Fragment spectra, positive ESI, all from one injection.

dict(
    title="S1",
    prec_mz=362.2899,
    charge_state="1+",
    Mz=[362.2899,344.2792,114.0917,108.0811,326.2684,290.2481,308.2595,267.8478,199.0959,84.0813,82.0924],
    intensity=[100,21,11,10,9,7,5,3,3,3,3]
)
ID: Ion C19H40NO5+, likely [M+H]+ of C19H39NO5; structure open. Confidence 0.95. Eluted at 2.2 min.
Fragment ions: 84.0813 = C5H10N+ | 108.0811 = C7H10N+ | 114.0917 = C6H12NO+ | 290.2481 = C19H32NO+ (H8O4 lost) | 308.2595 = C19H34NO2+ (3 H2O lost) | 344.2792 = C19H38NO4+ (H2O lost) | 362.2899 = C19H40NO5+ (precursor)

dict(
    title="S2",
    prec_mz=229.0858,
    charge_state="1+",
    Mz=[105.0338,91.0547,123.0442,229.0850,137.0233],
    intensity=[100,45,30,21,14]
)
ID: Ion C14H13O3+, likely [M+H]+ of C14H12O3; structure open. Confidence 0.97. Eluted at 2.0 min.
Fragment ions: 91.0547 = C7H7+ | 105.0338 = C7H5O+ | 123.0442 = C7H7O2+ | 137.0233 = C7H5O3+ (C7H8 lost) | 229.0850 = C14H13O3+ (precursor)

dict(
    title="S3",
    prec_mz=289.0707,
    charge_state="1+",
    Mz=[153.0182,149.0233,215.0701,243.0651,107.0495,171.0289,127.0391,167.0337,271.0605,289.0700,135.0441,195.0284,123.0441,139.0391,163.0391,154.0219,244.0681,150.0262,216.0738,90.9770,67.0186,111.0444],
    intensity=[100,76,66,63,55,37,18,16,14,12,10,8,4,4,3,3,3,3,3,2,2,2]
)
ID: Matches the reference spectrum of Dihydrokaempferol. Formula C15H12O6, ion [M+H]+, structure c12c(O)cc(O)cc1OC(c1ccc(O)cc1)C(O)C2=O. Eluted at 2.3 min.
Fragment ions: 107.0495 = C7H7O+ | 111.0444 = C6H7O2+ | 123.0441 = C7H7O2+ | 127.0391 = C6H7O3+ | 135.0441 = C8H7O2+ | 139.0391 = C7H7O3+ | 149.0233 = C8H5O3+ | 153.0182 = C7H5O4+ | 163.0391 = C9H7O3+ | 167.0337 = C8H7O4+ | 195.0284 = C9H7O5+ (piece *C1Oc2cc(O)cc(O)c2C(=O)C1O) | 215.0701 = C13H11O3+ (C2H2O3 lost) | 243.0651 = C14H11O4+ (CH2O2 lost) | 271.0605 = C15H11O5+ (H2O lost) | 289.0700 = C15H13O6+ (precursor)

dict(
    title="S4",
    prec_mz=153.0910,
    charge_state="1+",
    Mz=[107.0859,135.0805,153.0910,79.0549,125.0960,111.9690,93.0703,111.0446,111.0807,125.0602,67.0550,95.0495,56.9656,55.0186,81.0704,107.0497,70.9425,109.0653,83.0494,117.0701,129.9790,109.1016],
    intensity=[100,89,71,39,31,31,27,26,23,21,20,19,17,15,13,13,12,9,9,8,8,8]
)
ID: Composition C9H13O2+; not identified further. Confidence 1.00. Eluted at 2.2 min.
Fragment ions: 55.0186 = C3H3O+ (C6H10O lost) | 67.0550 = C5H7+ (C4H6O2 lost) | 79.0549 = C6H7+ (C3H6O2 lost) | 81.0704 = C6H9+ (C3H4O2 lost) | 83.0494 = C5H7O+ (C4H6O lost) | 93.0703 = C7H9+ (C2H4O2 lost) | 95.0495 = C6H7O+ (C3H6O lost) | 107.0497 = C7H7O+ (C2H6O lost) | 107.0859 = C8H11+ (CH2O2 lost) | 109.0653 = C7H9O+ (C2H4O lost) | 109.1016 = C8H13+ (CO2 lost) | 111.0446 = C6H7O2+ (C3H6 lost) | 111.0807 = C7H11O+ (C2H2O lost) | 117.0701 = C9H9+ (2 H2O lost) | 125.0602 = C7H9O2+ (C2H4 lost) | 125.0960 = C8H13O+ (CO lost) | 135.0805 = C9H11O+ (H2O lost) | 153.0910 = C9H13O2+ (precursor)

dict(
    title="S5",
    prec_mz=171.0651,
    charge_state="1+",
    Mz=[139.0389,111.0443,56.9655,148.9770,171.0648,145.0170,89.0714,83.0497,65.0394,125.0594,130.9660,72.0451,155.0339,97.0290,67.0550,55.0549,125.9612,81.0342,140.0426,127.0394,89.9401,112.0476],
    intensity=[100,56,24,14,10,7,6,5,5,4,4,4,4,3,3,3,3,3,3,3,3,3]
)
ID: Ion C8H11O4+, likely [M+H]+ of C8H10O4; structure open. Confidence 0.96. Eluted at 0.5 min.
Fragment ions: 65.0394 = C5H5+ | 83.0497 = C5H7O+ (C3H4O3 lost) | 111.0443 = C6H7O2+ (C2H4O2 lost) | 125.0594 = C7H9O2+ (CH2O2 lost) | 139.0389 = C7H7O3+ (CH4O lost) | 171.0648 = C8H11O4+ (precursor)

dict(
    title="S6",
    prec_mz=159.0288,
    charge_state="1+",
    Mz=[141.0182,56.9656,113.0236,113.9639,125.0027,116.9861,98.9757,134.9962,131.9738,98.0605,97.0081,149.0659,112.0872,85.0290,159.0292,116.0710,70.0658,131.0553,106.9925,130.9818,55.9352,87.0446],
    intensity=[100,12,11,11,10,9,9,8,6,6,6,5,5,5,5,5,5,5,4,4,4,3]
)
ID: Ion C6H7O5+, likely [M+H]+ of C6H6O5; structure open. Confidence 0.95. Eluted at 0.4 min.
Chance of each structure for C6H6O5 [M+H]+: O=c1cc(CO)oc(O)c1O (in silico) (0.12) | something else (0.88)
Fragment ions: 85.0290 = C4H5O2+ (C2H2O3 lost) | 113.0236 = C5H5O3+ (CH2O2 lost) | 141.0182 = C6H5O4+ (H2O lost) | 159.0292 = C6H7O5+ (precursor)

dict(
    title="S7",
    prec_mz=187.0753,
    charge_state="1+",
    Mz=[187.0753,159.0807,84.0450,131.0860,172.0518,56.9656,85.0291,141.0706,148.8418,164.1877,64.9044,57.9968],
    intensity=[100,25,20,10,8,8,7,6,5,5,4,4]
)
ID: Composition C12H11O2+; not identified further. Confidence 0.98. Eluted at 2.1 min.
Chance of each structure for C12H10O2 [M+H]+: Eutypine, C=C(C)C#Cc1cc(C=O)ccc1O (0.11) | Cc1c(C)c2c(c3c1C(=O)C3)CC2=O (0.06) | Cc1c2c(c(C)c3c1CC3=O)C(=O)C2 (0.06) | 6-methyl-5-oxo-8H-naphthalene-2-carbaldehyde, CC1=CCc2cc(C=O)ccc2C1=O (0.04) | something else (0.73)
Fragment ions: 85.0291 = C4H5O2+ | 131.0860 = C10H11+ (C2O2 lost) | 141.0706 = C11H9+ (CH2O2 lost) | 159.0807 = C11H11O+ (CO lost) | 172.0518 = C11H8O2+• | 187.0753 = C12H11O2+ (precursor)

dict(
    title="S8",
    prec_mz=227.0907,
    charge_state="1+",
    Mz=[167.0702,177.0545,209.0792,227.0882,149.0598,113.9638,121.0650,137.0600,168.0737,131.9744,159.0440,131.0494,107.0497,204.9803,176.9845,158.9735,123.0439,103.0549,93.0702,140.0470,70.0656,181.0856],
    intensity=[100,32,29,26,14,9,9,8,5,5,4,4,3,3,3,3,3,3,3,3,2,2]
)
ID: Ion C11H15O5+, likely [M+H]+ of C11H14O5; structure open. Confidence 0.97. Eluted at 0.4 min.
Fragment ions: 121.0650 = C8H9O+ | 137.0600 = C8H9O2+ (C3H6O3 lost) | 149.0598 = C9H9O2+ (C2H6O3 lost) | 159.0440 = C10H7O2+ (CH8O3 lost) | 167.0702 = C9H11O3+ (C2H4O2 lost) | 177.0545 = C10H9O3+ (CH6O2 lost)

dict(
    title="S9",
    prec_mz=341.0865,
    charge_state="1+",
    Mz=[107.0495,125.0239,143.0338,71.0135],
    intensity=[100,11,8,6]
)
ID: Composition C15H17O9+; not identified further. Confidence 0.93. Eluted at 0.6 min.
Fragment ions: 71.0135 = C3H3O2+ | 107.0495 = C7H7O+ | 125.0239 = C6H5O3+ | 143.0338 = C6H7O4+

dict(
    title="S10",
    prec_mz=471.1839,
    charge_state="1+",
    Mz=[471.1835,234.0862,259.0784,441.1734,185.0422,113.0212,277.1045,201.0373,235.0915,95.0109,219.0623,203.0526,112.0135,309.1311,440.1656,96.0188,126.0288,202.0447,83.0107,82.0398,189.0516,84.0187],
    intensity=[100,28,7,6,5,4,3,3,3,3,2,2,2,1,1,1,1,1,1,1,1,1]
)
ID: Ion C20H32NaO11+, likely [M+Na]+ of C20H32O11; structure open. Confidence 1.00. Eluted at 2.5 min.
Chance of each structure for C20H32O11 [M+Na]+: COc1cc(CCCO)cc(OC)c1OC(CO)COC1OC(CO)C(O)C(O)C1O (in silico) (0.19) | COc1cc(OC(CO)COC2OC(CO)C(O)C(O)C2O)c(OC)cc1CCCO (0.13) | something else (0.68)
Fragment ions: 95.0109 = C3H4NaO2+ | 113.0212 = C3H6NaO3+ | 185.0422 = C6H10NaO5+ | 201.0373 = C6H10NaO6+ | 203.0526 = C6H12NaO6+ | 219.0623 = C10H12NaO4+ | 234.0862 = C11H15NaO4+• | 277.1045 = C13H18NaO5+ | 309.1311 = C14H22NaO6+ | 441.1734 = C19H30NaO10+ (CH2O lost) | 471.1835 = C20H32NaO11+ (precursor)

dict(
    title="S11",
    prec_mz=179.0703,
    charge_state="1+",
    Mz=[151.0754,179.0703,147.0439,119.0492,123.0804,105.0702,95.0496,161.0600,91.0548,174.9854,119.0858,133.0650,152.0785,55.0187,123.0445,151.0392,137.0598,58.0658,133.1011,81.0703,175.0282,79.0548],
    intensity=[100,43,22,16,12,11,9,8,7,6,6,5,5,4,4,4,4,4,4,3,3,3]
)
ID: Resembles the [M+H-H2O]+ spectrum of 1-acetyl-2,4-dimethoxybenzene (COc1ccc(C(C)=O)c(OC)c1, m/z 163.0754); the precursor differs by +O. Ion formula C10H11O3+. The formula is firmer than the structure. Eluted at 2.3 min.
Fragment ions: 55.0187 = C3H3O+ | 79.0548 = C6H7+ | 91.0548 = C7H7+ (C3H4O3 lost) | 95.0496 = C6H7O+ (C4H4O2 lost) | 105.0702 = C8H9+ (C2H2O3 lost) | 119.0492 = C8H7O+ (C2H4O2 lost) | 123.0445 = C7H7O2+ (C3H4O lost) | 123.0804 = C8H11O+ (C2O2 lost) | 133.0650 = C9H9O+ (CH2O2 lost) | 137.0598 = C8H9O2+ (C2H2O lost) | 147.0439 = C9H7O2+ (CH4O lost) | 151.0754 = C9H11O2+ (CO lost) | 161.0600 = C10H9O2+ (H2O lost) | 179.0703 = C10H11O3+ (precursor)

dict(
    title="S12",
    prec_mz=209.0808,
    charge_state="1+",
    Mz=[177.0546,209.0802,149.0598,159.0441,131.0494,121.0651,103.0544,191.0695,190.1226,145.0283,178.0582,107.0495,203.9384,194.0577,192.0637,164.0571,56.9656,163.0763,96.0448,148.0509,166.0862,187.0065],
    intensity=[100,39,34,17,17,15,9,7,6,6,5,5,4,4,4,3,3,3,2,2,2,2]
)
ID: Composition C11H13O4+; not identified further. Confidence 1.00. Co-elutes with S8, which gives this ion as a fragment: possibly formed in the source. Eluted at 0.4 min.
Fragment ions: 103.0544 = C8H7+ | 107.0495 = C7H7O+ | 121.0651 = C8H9O+ (C3H4O3 lost) | 131.0494 = C9H7O+ (C2H6O3 lost) | 145.0283 = C9H5O2+ (C2H8O2 lost) | 149.0598 = C9H9O2+ (C2H4O2 lost) | 159.0441 = C10H7O2+ (CH6O2 lost) | 177.0546 = C10H9O3+ (CH4O lost) | 209.0802 = C11H13O4+ (precursor)

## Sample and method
Mass spectrometer: Q Exactive
Study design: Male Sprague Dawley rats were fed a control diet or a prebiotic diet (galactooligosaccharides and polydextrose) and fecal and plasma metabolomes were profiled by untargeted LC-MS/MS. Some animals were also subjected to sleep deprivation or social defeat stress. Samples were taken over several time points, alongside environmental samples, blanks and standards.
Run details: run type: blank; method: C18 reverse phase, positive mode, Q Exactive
Project: ONR Primary - Stool and Plasma
